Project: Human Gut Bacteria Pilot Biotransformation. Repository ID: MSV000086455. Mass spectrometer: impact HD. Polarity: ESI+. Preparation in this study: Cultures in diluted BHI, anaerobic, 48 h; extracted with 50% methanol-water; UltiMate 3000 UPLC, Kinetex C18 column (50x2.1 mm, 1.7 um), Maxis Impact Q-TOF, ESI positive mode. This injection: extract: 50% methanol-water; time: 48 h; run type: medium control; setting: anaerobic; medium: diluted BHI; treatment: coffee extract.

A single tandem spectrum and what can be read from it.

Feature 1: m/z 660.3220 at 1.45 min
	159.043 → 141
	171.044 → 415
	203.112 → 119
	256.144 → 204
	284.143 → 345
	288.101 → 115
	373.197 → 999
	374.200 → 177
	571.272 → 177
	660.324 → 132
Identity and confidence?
Best formula C37H38FN9O2 as [M+H]+; not identified further.
Peak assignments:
- 660.324 = C37H39FN9O2+ (precursor)
- 571.272 = C34H32FN8+ (loss of C3H7NO2)
- 284.143 = C21H18N+
- 171.044 = C11H7O2+
